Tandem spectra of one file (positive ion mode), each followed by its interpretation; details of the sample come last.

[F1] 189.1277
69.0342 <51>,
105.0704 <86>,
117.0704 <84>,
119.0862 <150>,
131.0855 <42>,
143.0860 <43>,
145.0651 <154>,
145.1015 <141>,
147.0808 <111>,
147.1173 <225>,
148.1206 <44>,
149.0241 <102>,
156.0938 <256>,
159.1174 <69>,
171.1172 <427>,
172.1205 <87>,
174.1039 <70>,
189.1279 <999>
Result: The ion is C13H17O+. Confidence 1.00. RT 7.0 min.
Peaks: 189.1279 C13H17O+ (precursor); 174.1039 C12H14O+•; 171.1172 C13H15+ loss of H2O; 159.1174 C12H15+ loss of CH2O; 156.0938 C12H12+•; 147.1173 C11H15+ loss of C2H2O; 147.0808 C10H11O+ loss of C3H6; 145.1015 C11H13+ loss of C2H4O; 145.0651 C10H9O+ loss of C3H8; 143.0860 C11H11+ loss of C2H6O; 131.0855 C10H11+ loss of C3H6O; 119.0862 C9H11+ loss of C4H6O; 117.0704 C9H9+ loss of C4H8O; 105.0704 C8H9+ loss of C5H8O; 69.0342 C4H5O+ loss of C9H12

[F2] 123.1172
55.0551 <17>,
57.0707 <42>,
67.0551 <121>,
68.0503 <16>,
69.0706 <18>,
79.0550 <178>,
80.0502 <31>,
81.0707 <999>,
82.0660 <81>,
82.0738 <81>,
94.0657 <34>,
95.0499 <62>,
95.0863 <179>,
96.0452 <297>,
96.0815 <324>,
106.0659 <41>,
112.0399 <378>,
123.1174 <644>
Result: The ion is C9H15+. May be an in-source fragment. Confidence 0.95. RT 7.0 min.
Peaks: 123.1174 C9H15+ (precursor); 95.0863 C7H11+ loss of C2H4; 81.0707 C6H9+ loss of C3H6; 79.0550 C6H7+ loss of C3H8; 67.0551 C5H7+ loss of C4H8; 57.0707 C4H9+ loss of C5H6

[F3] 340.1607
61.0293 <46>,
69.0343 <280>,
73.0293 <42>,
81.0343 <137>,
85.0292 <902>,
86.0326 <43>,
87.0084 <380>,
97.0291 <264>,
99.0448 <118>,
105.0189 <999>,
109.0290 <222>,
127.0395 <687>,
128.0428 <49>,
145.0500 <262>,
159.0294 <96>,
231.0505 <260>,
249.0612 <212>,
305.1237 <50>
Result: Ion C13H26NO9+, likely [M+NH4]+ of C13H22O9; structure open. Confidence 0.99. RT 7.0 min.
Structure candidates for C13H22O9 [M+NH4]+, most likely first: CCCCOC1OC(COC(=O)CC(=O)O)C(O)C(O)C1O (in silico): 0.11; CC(C)COC1OC(COC(=O)CC(=O)O)C(O)C(O)C1O (in silico): 0.03; none of these: 0.86
Peaks: 159.0294 C6H7O5+ loss of C7H19NO4; 145.0500 C6H9O4+ loss of C7H17NO5; 127.0395 C6H7O3+; 109.0290 C6H5O2+; 105.0189 C3H5O4+; 99.0448 C5H7O2+; 97.0291 C5H5O2+; 87.0084 C3H3O3+; 85.0292 C4H5O2+; 81.0343 C5H5O+; 73.0293 C3H5O2+; 69.0343 C4H5O+; 61.0293 C2H5O2+

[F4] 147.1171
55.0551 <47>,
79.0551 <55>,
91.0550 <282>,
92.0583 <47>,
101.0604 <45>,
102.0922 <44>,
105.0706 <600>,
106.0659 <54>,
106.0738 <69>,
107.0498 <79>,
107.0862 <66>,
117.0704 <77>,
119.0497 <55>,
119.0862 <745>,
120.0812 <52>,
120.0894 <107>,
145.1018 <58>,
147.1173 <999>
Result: The ion is C11H15+. Confidence 1.00. RT 7.1 min.
Peaks: 147.1173 C11H15+ (precursor); 119.0862 C9H11+ loss of C2H4; 117.0704 C9H9+ loss of C2H6; 107.0862 C8H11+ loss of C3H4; 105.0706 C8H9+ loss of C3H6; 91.0550 C7H7+ loss of C4H8; 79.0551 C6H7+ loss of C5H8; 55.0551 C4H7+ loss of C7H8

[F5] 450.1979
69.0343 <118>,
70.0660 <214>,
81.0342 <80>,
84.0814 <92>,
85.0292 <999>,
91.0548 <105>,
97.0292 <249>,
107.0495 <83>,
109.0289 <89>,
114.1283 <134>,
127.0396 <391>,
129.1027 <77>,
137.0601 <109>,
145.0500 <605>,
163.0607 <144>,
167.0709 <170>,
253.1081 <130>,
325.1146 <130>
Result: The ion is C19H32NO11+. Confidence 1.00. RT 7.1 min.
Peaks: 325.1146 C12H21O10+ loss of C7H11NO; 253.1081 C13H17O5+ loss of C6H15NO6; 167.0709 C9H11O3+; 163.0607 C6H11O5+; 145.0500 C6H9O4+; 137.0601 C8H9O2+; 127.0396 C6H7O3+; 109.0289 C6H5O2+; 107.0495 C7H7O+; 97.0292 C5H5O2+; 91.0548 C7H7+; 85.0292 C4H5O2+; 81.0342 C5H5O+; 69.0343 C4H5O+

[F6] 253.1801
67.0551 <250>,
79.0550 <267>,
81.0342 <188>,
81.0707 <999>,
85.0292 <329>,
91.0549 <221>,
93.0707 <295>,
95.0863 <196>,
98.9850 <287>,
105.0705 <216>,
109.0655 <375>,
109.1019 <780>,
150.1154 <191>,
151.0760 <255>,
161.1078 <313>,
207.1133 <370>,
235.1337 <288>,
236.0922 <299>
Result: Ion C15H25O3+, likely [M+H]+ of C15H24O3; structure open. Confidence 0.93. RT 7.1 min.
Peaks: 151.0760 C9H11O2+ loss of C6H14O; 109.1019 C8H13+ loss of C7H12O3; 109.0655 C7H9O+ loss of C8H16O2; 105.0705 C8H9+ loss of C7H16O3; 95.0863 C7H11+ loss of C8H14O3; 93.0707 C7H9+ loss of C8H16O3; 91.0549 C7H7+ loss of C8H18O3; 85.0292 C4H5O2+ loss of C11H20O; 81.0707 C6H9+ loss of C9H16O3; 81.0342 C5H5O+ loss of C10H20O2; 79.0550 C6H7+ loss of C9H18O3; 67.0551 C5H7+ loss of C10H18O3

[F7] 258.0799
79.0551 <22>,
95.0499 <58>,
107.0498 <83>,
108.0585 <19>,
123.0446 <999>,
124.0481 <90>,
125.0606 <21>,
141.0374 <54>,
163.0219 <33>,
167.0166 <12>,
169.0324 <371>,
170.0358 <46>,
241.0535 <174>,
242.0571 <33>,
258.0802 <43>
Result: The ion is C11H16NO4S+. Class: Carboxylic acids and derivatives. Confidence 1.00. RT 7.1 min.
Peaks: 258.0802 C11H16NO4S+ (precursor); 241.0535 C11H13O4S+ loss of NH3; 169.0324 C8H9O2S+ loss of C3H7NO2; 141.0374 C7H9OS+ loss of C4H7NO3; 123.0446 C7H7O2+ loss of C4H9NO2S; 107.0498 C7H7O+ loss of C4H9NO3S; 95.0499 C6H7O+ loss of C5H9NO3S

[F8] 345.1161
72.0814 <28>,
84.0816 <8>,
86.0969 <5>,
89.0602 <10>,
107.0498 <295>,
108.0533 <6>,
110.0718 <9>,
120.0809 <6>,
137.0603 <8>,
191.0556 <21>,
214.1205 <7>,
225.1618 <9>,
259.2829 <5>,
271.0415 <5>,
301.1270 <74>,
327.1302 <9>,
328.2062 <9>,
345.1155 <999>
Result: Ion C13H22NaO9+, likely [M+Na]+ of C13H22O9; structure open. Another ion of the same compound would help confirm this. Confidence 0.92. RT 7.1 min.
Peaks: 345.1155 C13H22NaO9+ (precursor); 301.1270 C12H22NaO7+ loss of CO2; 191.0556 C7H11O6+ loss of C6H11NaO3; 107.0498 C7H7O+

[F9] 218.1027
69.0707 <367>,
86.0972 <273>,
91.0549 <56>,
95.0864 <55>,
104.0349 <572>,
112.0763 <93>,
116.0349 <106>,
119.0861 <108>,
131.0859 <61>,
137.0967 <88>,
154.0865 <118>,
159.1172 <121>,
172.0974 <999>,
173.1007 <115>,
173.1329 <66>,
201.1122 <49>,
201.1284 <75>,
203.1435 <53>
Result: Ion C9H16NO5+, likely [M+H]+ of C9H15NO5; structure open. Confidence 1.00. RT 7.1 min.
Structure candidates for C9H15NO5 [M+H]+, most likely first: 2-[(2-carboxyacetyl)amino]-3-methylpentanoic acid, CCC(C)C(NC(=O)CC(=O)O)C(=O)O (in silico): 0.17; none of these: 0.83
Peaks: 172.0974 C8H14NO3+ loss of CH2O2; 154.0865 C8H12NO2+ loss of CH2O2 + H2O; 116.0349 C4H6NO3+ loss of C5H10O2; 112.0763 C6H10NO+ loss of C3H6O4; 104.0349 C3H6NO3+ loss of C6H10O2; 95.0864 C7H11+ loss of C2H5NO5; 91.0549 C7H7+ loss of C2H9NO5; 86.0972 C5H12N+ loss of C4H4O5; 69.0707 C5H9+ loss of C4H7NO5

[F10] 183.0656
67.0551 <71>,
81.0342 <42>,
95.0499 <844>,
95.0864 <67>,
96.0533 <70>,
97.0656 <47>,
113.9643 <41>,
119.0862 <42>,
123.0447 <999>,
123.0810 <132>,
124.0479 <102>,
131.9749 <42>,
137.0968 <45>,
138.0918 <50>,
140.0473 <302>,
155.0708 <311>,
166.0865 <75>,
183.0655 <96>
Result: Ion C9H11O4+, likely [M+H]+ of C9H10O4; structure open. Confidence 0.95. RT 7.1 min.
Structure candidates for C9H10O4 [M+H]+, most likely first: Syringaldehyde, COc1cc(C=O)cc(OC)c1O: 0.14; 5-hydroxy-2,4-dimethoxybenzaldehyde, COc1cc(OC)c(C=O)cc1O: 0.03; 4-hydroxy-2,5-dimethoxybenzaldehyde, COc1cc(C=O)c(OC)cc1O: 0.03; none of these: 0.80
Peaks: 183.0655 C9H11O4+ (precursor); 155.0708 C8H11O3+ loss of CO; 140.0473 C7H8O3+•; 123.0447 C7H7O2+ loss of C2H4O2; 97.0656 C6H9O+ loss of C3H2O3; 95.0864 C7H11+ loss of C2O4; 95.0499 C6H7O+ loss of C3H4O3; 81.0342 C5H5O+ loss of C4H6O3; 67.0551 C5H7+ loss of C4H4O4

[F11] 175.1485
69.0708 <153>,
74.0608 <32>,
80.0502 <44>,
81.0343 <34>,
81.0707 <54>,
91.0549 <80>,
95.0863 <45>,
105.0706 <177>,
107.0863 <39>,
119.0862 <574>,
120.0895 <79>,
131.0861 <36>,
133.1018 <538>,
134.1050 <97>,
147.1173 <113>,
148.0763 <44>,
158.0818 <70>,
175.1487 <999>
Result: The ion is C13H19+. Confidence 1.00. RT 7.1 min.
Structure candidates for C13H20O [M+H-H2O]+, most likely first: 2,5,5-trimethyl-1,3,6,7-tetrahydronaphthalen-2-ol, CC1(O)CC=C2C(=CCCC2(C)C)C1: 0.12; CC1=CC2=CC(O)CC(C)(C)C2CC1 (in silico): 0.03; none of these: 0.85
Peaks: 175.1487 C13H19+ (precursor); 147.1173 C11H15+ loss of C2H4; 133.1018 C10H13+ loss of C3H6; 131.0861 C10H11+ loss of C3H8; 119.0862 C9H11+ loss of C4H8; 107.0863 C8H11+ loss of C5H8; 105.0706 C8H9+ loss of C5H10; 95.0863 C7H11+ loss of C6H8; 91.0549 C7H7+ loss of C6H12; 81.0707 C6H9+ loss of C7H10; 69.0708 C5H9+ loss of C8H10

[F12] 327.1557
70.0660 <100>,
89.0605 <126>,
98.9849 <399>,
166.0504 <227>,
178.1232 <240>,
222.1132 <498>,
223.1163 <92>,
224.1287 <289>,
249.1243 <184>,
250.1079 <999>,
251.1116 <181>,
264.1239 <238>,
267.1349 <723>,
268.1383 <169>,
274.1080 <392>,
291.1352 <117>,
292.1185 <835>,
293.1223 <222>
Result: Tentative composition C15H23N2O6+. Confidence 0.52. RT 7.1 min.
Peaks: 292.1185 C15H18NO5+ loss of H2O + NH3; 291.1352 C15H19N2O4+ loss of 2 H2O; 274.1080 C15H16NO4+ loss of 2 H2O + NH3; 267.1349 C13H19N2O4+ loss of C2H4O2; 264.1239 C14H18NO4+ loss of CH5NO2; 250.1079 C13H16NO4+ loss of C2H7NO2; 249.1243 C13H17N2O3+ loss of C2H6O3; 224.1287 C12H18NO3+ loss of C3H5NO3; 222.1132 C12H16NO3+ loss of C3H7NO3; 178.1232 C11H16NO+ loss of C4H7NO5; 166.0504 C8H8NO3+ loss of C7H15NO3; 89.0605 C4H9O2+; 70.0660 C4H8N+

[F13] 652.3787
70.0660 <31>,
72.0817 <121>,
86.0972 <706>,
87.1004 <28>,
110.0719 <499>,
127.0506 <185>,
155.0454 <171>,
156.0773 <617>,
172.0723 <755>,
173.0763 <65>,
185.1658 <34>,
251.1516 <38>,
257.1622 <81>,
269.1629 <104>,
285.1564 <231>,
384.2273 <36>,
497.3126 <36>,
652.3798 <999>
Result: Ion C29H50N9O8+, likely [M+H]+ of C29H49N9O8; structure open. Confidence 0.99. RT 7.1 min.
Peaks: 652.3798 C29H50N9O8+ (precursor); 269.1629 C12H21N4O3+; 257.1622 C11H21N4O3+; 251.1516 C12H19N4O2+; 185.1658 C10H21N2O+; 172.0723 C6H10N3O3+; 156.0773 C6H10N3O2+; 155.0454 C6H7N2O3+; 127.0506 C5H7N2O2+; 110.0719 C5H8N3+; 86.0972 C5H12N+; 72.0817 C4H10N+; 70.0660 C4H8N+

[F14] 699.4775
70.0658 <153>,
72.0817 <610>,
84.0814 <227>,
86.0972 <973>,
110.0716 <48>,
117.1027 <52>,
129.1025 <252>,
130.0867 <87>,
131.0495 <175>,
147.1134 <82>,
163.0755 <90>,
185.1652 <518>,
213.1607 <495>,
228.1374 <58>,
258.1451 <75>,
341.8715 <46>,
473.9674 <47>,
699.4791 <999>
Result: Ion C33H63N8O8+, likely [M+H]+ of C33H62N8O8; structure open. Confidence 0.99. RT 7.1 min.
Peaks: 699.4791 C33H63N8O8+ (precursor); 213.1607 C11H21N2O2+; 185.1652 C10H21N2O+; 163.0755 C10H11O2+; 147.1134 C6H15N2O2+; 131.0495 C9H7O+; 130.0867 C6H12NO2+; 129.1025 C6H13N2O+; 117.1027 C5H13N2O+; 110.0716 C5H8N3+; 86.0972 C5H12N+; 84.0814 C5H10N+; 72.0817 C4H10N+; 70.0658 C4H8N+

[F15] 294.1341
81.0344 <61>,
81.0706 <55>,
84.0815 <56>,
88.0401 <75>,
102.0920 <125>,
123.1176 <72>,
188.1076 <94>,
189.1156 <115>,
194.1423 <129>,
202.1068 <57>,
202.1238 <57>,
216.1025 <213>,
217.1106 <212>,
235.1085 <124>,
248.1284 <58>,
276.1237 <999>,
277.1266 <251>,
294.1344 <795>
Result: Ion C15H20NO5+, likely [M+H]+ of C15H19NO5; structure open. Confidence 0.71. RT 7.1 min.
Peaks: 294.1344 C15H20NO5+ (precursor); 276.1237 C15H18NO4+ loss of H2O; 217.1106 C13H15NO2+•; 216.1025 C13H14NO2+ loss of C2H6O3; 202.1238 C13H16NO+ loss of C2H4O4; 189.1156 C12H15NO+•; 188.1076 C12H14NO+ loss of C3H6O4; 123.1176 C9H15+ loss of C6H5NO5; 102.0920 C5H12NO+ loss of C10H8O4; 88.0401 C3H6NO2+; 84.0815 C5H10N+; 81.0706 C6H9+; 81.0344 C5H5O+

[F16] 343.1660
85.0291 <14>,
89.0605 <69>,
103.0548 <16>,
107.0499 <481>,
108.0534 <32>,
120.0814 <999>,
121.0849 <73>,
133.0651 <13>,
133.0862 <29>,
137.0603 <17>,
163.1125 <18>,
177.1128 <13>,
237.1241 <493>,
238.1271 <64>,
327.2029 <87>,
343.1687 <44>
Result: Ion C19H23N2O4+, likely [M+H]+ of C19H22N2O4; structure open. Class: Carboxylic acids and derivatives. Confidence 0.97. RT 7.1 min.
Peaks: 343.1687 C19H23N2O4+ (precursor); 237.1241 C12H17N2O3+ loss of C7H6O; 120.0814 C8H10N+; 107.0499 C7H7O+

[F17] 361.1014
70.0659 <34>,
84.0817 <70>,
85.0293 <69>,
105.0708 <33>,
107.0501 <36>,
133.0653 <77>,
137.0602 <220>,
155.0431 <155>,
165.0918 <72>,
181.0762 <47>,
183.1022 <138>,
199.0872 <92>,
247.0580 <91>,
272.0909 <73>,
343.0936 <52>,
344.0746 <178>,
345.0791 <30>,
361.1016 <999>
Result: Ion C15H18N2NaO7+, likely [M+Na]+ of C15H18N2O7; structure open. Confidence 0.94. RT 7.1 min.
Peaks: 361.1016 C15H18N2NaO7+ (precursor); 272.0909 C13H15NNaO4+ loss of C2H3NO3; 247.0580 C8H11N2O7+ loss of C7H7Na; 199.0872 C12H11N2O+ loss of C3H7NaO6; 183.1022 C10H15O3+ loss of C5H3N2NaO4; 181.0762 C12H9N2+ loss of C3H9NaO7; 165.0918 C10H13O2+ loss of C5H5N2NaO5; 155.0431 C4H8N2NaO3+; 137.0602 C8H9O2+; 133.0653 C9H9O+; 107.0501 C7H7O+; 105.0708 C8H9+; 85.0293 C4H5O2+; 84.0817 C5H10N+; 70.0659 C4H8N+

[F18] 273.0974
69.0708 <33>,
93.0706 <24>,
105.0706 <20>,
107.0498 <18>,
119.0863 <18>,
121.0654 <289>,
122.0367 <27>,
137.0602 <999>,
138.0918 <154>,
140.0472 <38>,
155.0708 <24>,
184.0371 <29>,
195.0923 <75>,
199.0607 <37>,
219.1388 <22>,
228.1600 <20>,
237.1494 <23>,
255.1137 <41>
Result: Ion C12H17O7+, likely [M+H]+ of C12H16O7; structure open. Confidence 0.95. RT 7.2 min.
Peaks: 137.0602 C8H9O2+ loss of C4H8O5; 121.0654 C8H9O+ loss of C4H8O6

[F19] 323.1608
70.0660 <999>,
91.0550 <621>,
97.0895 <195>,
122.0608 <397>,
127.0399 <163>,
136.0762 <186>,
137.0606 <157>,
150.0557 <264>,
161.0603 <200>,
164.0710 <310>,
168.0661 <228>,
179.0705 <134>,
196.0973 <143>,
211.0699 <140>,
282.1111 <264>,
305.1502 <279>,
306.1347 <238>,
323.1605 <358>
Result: Tentative composition C16H23N2O5+. Confidence 0.79. RT 7.2 min.
Peaks: 323.1605 C16H23N2O5+ (precursor); 306.1347 C16H20NO5+ loss of NH3; 305.1502 C16H21N2O4+ loss of H2O; 196.0973 C10H14NO3+ loss of C6H9NO2; 179.0705 C10H11O3+ loss of C6H12N2O2; 168.0661 C8H10NO3+ loss of C8H13NO2; 164.0710 C9H10NO2+ loss of C7H13NO3; 161.0603 C10H9O2+ loss of C6H14N2O3; 150.0557 C8H8NO2+ loss of C8H15NO3; 137.0606 C8H9O2+ loss of C8H14N2O3; 136.0762 C8H10NO+ loss of C8H13NO4; 127.0399 C6H7O3+ loss of C10H16N2O2; 122.0608 C7H8NO+; 91.0550 C7H7+; 70.0660 C4H8N+

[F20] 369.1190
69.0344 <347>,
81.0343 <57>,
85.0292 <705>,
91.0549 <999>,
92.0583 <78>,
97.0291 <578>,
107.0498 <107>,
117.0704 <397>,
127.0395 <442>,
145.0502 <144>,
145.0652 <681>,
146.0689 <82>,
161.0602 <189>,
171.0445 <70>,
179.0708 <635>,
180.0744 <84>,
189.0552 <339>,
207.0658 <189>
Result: The ion is C17H21O9+. Confidence 0.99. RT 7.2 min.
Peaks: 207.0658 C11H11O4+ loss of C6H10O5; 189.0552 C11H9O3+ loss of C6H12O6; 179.0708 C10H11O3+ loss of C7H10O6; 171.0445 C11H7O2+ loss of C6H14O7; 161.0602 C10H9O2+; 145.0652 C10H9O+; 145.0502 C6H9O4+; 127.0395 C6H7O3+; 117.0704 C9H9+; 107.0498 C7H7O+; 97.0291 C5H5O2+; 91.0549 C7H7+; 85.0292 C4H5O2+; 81.0343 C5H5O+; 69.0344 C4H5O+

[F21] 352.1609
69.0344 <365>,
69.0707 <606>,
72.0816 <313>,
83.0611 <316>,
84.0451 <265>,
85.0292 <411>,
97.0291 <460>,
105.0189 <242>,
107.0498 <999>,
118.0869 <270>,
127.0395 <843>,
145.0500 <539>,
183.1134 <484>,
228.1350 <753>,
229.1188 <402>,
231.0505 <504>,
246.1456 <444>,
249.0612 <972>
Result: The ion is C14H26NO9+. Confidence 0.99. RT 7.2 min.
Peaks: 249.0612 C9H13O8+ loss of C5H13NO; 145.0500 C6H9O4+; 127.0395 C6H7O3+; 107.0498 C7H7O+; 105.0189 C3H5O4+; 97.0291 C5H5O2+; 85.0292 C4H5O2+; 69.0707 C5H9+; 69.0344 C4H5O+

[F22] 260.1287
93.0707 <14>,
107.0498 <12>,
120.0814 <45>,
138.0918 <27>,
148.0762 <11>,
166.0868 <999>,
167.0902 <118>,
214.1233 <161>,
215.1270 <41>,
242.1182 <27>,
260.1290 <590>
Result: Ion C15H18NO3+, likely [M+H]+ of C15H17NO3; structure open. Confidence 0.94. RT 7.2 min.
Peaks: 260.1290 C15H18NO3+ (precursor); 214.1233 C14H16NO+ loss of CH2O2; 166.0868 C9H12NO2+ loss of C6H6O; 120.0814 C8H10N+ loss of C7H8O3

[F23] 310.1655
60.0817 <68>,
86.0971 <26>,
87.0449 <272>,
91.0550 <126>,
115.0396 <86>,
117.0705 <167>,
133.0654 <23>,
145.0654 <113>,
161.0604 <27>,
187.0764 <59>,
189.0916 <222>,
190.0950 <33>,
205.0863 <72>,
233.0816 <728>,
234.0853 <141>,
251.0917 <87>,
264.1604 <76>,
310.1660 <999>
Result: The ion is C16H24NO5+. Confidence 0.96. RT 7.2 min.
Peaks: 310.1660 C16H24NO5+ (precursor); 264.1604 C15H22NO3+ loss of CH2O2; 233.0816 C13H13O4+ loss of C3H11NO; 205.0863 C12H13O3+ loss of C4H11NO2; 189.0916 C12H13O2+ loss of C4H11NO3; 145.0654 C10H9O+ loss of C6H15NO4; 117.0705 C9H9+ loss of C7H15NO5; 115.0396 C5H7O3+ loss of C11H17NO2; 91.0550 C7H7+; 87.0449 C4H7O2+; 60.0817 C3H10N+

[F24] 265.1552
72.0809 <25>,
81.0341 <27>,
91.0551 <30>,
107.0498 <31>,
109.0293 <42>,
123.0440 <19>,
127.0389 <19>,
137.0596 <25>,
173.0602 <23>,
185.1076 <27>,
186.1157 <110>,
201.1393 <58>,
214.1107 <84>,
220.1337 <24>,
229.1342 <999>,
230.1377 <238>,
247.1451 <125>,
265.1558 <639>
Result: The ion is C14H21N2O3+. Confidence 0.95. RT 7.2 min.
Peaks: 265.1558 C14H21N2O3+ (precursor); 247.1451 C14H19N2O2+ loss of H2O; 229.1342 C14H17N2O+ loss of 2 H2O; 201.1393 C13H17N2+ loss of CH2O2 + H2O; 186.1157 C12H14N2+•; 109.0293 C6H5O2+ loss of C8H16N2O

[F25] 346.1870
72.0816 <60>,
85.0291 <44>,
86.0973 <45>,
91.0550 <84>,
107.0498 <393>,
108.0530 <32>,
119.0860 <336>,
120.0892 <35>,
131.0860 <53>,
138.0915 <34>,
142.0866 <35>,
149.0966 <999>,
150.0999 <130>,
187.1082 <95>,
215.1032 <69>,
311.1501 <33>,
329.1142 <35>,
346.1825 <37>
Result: The ion is C16H28NO7+. Confidence 1.00. RT 7.2 min.
Peaks: 149.0966 C10H13O+ loss of C6H15NO6; 131.0860 C10H11+; 119.0860 C9H11+; 107.0498 C7H7O+; 91.0550 C7H7+; 85.0291 C4H5O2+

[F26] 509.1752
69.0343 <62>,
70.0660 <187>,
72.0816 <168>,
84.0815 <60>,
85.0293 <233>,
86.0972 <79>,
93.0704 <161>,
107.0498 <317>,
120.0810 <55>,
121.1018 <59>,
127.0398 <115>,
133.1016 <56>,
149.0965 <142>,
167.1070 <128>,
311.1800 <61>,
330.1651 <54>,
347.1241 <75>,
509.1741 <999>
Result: The ion is C21H30N2NaO11+. Another ion of the same compound would help confirm this. Confidence 0.90. RT 7.2 min.
Peaks: 509.1741 C21H30N2NaO11+ (precursor); 347.1241 C15H20N2NaO6+ loss of C6H10O5; 167.1070 C10H15O2+; 149.0965 C10H13O+; 133.1016 C10H13+; 127.0398 C6H7O3+; 121.1018 C9H13+; 120.0810 C8H10N+; 107.0498 C7H7O+; 93.0704 C7H9+; 86.0972 C5H12N+; 85.0293 C4H5O2+; 84.0815 C5H10N+; 72.0816 C4H10N+; 70.0660 C4H8N+; 69.0343 C4H5O+

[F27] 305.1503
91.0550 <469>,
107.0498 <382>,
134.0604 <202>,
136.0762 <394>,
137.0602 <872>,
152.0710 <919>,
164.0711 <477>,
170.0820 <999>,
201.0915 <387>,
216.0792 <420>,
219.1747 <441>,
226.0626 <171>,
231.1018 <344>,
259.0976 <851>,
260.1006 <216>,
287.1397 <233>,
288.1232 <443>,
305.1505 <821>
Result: The ion is C16H21N2O4+. Confidence 0.99. RT 7.2 min.
Peaks: 305.1505 C16H21N2O4+ (precursor); 287.1397 C16H19N2O3+ loss of H2O; 259.0976 C15H15O4+ loss of CH6N2; 231.1018 C14H15O3+ loss of C2H6N2O; 216.0792 C13H12O3+•; 201.0915 C13H13O2+ loss of C3H8N2O2; 170.0820 C8H12NO3+ loss of C8H9NO; 164.0711 C9H10NO2+ loss of C7H11NO2; 152.0710 C8H10NO2+ loss of C8H11NO2; 137.0602 C8H9O2+ loss of C8H12N2O2; 136.0762 C8H10NO+ loss of C8H11NO3; 134.0604 C8H8NO+ loss of C8H13NO3; 107.0498 C7H7O+ loss of C9H14N2O3; 91.0550 C7H7+

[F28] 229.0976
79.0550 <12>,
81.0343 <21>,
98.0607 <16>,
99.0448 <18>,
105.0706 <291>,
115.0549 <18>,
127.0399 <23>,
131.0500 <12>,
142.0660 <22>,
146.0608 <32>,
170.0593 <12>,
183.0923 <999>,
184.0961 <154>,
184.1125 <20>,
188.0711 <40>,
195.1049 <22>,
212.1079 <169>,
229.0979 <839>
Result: The ion is C13H13N2O2+. Confidence 1.00. RT 7.2 min.
Peaks: 229.0979 C13H13N2O2+ (precursor); 188.0711 C11H10NO2+ loss of C2H3N; 183.0923 C12H11N2+ loss of CH2O2; 105.0706 C8H9+ loss of C5H4N2O2

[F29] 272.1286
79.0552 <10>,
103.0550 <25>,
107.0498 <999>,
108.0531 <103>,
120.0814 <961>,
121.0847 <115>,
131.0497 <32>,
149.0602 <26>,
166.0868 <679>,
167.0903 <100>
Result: C16H17NO3, [M+H]+, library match (level 2). SMILES c1ccccc1CC(NCc1ccccc1O)C(=O)O. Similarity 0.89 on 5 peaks. RT 7.2 min.
Peaks: 166.0868 C9H12NO2+ from *NC(Cc1ccccc1)C(=O)O; 149.0602 C9H9O2+ from *C(Cc1ccccc1)C(=O)O; 131.0497 C9H7O+ loss of C7H11NO2; 120.0814 C8H10N+ phenylalanine immonium; 107.0498 C7H7O+ from *Cc1ccccc1O; 103.0550 C8H7+ loss of C8H11NO3

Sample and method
Organism or sample type: Cyrtopodium glutiniferum
Acquired on: Q Exactive Plus
Preparation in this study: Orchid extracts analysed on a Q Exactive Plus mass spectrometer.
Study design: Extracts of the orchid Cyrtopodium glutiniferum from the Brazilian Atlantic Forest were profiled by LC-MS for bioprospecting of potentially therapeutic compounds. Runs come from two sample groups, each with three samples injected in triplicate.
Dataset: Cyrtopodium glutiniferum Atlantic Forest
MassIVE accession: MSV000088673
